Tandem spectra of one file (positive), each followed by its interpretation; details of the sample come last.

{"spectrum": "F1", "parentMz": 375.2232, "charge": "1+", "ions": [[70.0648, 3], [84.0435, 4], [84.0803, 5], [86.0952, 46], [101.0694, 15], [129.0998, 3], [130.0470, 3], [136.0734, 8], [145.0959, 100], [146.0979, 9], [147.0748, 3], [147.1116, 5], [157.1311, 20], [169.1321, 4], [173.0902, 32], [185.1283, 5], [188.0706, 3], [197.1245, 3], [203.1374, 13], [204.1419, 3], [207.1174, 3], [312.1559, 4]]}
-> Ion C16H31N4O6+, likely [M+H]+ of C16H30N4O6; structure open. Likely class: Polypeptides. Retention 0.9 min.
Peaks: 84.0435: C4H6NO+; 84.0803: C5H10N+; 86.0952: C5H12N+; 101.0694: C4H9N2O+; 145.0959: C6H13N2O2+; 147.1116: C6H15N2O2+; 157.1311: C8H17N2O+; 173.0902: C7H13N2O3+; 203.1374: C9H19N2O3+ (C7H12N2O3 lost)
Structure candidates for C16H30N4O6 [M+H]+, most likely first: CC(C)CC(NC(=O)C(C)NC(=O)C(C)NC(=O)C(N)C(C)O)C(=O)O (in silico) 7%; CCC(C)C(NC(=O)C(C)NC(=O)C(C)NC(=O)C(N)C(C)O)C(=O)O (in silico) 4%; CC(C)CC(NC(=O)C(C)NC(=O)C(N)C(C)O)C(=O)NC(C)C(=O)O 3%; not listed 86%

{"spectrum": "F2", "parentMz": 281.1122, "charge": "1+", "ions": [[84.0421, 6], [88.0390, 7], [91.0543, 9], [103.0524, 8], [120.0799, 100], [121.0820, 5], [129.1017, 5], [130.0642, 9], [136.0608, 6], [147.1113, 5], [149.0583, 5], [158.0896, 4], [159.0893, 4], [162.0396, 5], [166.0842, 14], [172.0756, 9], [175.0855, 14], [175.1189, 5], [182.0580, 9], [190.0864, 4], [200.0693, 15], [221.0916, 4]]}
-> Tentative: Asp-Phe (C13H16N2O5, [M+H]+), NC(CC(=O)O)C(O)=NC(Cc1ccccc1)C(=O)O, or a close isomer. Belongs to Organic acids and derivatives > Carboxylic acids and derivatives. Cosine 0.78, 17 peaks. Retention 0.9 min.
Peaks: 88.0390: C3H6NO2+ (C10H11NO3 lost); 91.0543: C7H7+ (C6H10N2O5 lost); 103.0524: C8H7+ (C5H10N2O5 lost); 130.0642: C9H8N+ (C4H9NO5 lost); 149.0583: C9H9O2+ (C4H8N2O3 lost); 166.0842: C9H12NO2+ (C4H5NO3 lost); 175.0855: C10H11N2O+ (C3H6O4 lost); 182.0580: C12H8NO+ (CH9NO4 lost); 200.0693: C12H10NO2+ (CH7NO3 lost)

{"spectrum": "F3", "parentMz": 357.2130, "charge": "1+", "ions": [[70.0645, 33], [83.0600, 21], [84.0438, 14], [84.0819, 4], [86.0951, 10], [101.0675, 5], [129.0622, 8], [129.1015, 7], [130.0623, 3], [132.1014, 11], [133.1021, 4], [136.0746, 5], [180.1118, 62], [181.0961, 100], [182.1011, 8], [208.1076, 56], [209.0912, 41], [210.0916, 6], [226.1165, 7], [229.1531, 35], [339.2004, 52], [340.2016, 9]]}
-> Ion C16H29N4O5+, likely [M+H]+ of C16H28N4O5; structure open. Retention 1.0 min.
Peaks: 70.0645: C4H8N+; 83.0600: C4H7N2+; 84.0438: C4H6NO+; 86.0951: C5H12N+; 129.1015: C6H13N2O+; 132.1014: C6H14NO2+; 136.0746: C8H10NO+; 180.1118: C9H14N3O+ (C7H15NO4 lost); 181.0961: C9H13N2O2+ (C7H16N2O3 lost); 208.1076: C12H16O3+•; 209.0912: C10H13N2O3+ (C6H16N2O2 lost); 226.1165: C10H16N3O3+ (C6H13NO2 lost); 229.1531: C11H21N2O3+ (C5H8N2O2 lost); 339.2004: C16H27N4O4+ (H2O lost)

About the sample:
Organism: Mus musculus
Acquired on: maXis
Study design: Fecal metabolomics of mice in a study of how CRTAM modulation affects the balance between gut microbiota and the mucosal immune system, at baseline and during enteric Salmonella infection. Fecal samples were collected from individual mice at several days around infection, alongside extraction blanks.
Sex: female
Treatment: Salmonella infection
Method: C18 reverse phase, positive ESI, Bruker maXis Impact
Time: day 15
Health: unhealthy (Salmonella infected)
Material: feces
Extract: 50% methanol
Title: SEED - Mouse Fecal Samples
Keywords: mouse, fecal, CMI, SEED
Repository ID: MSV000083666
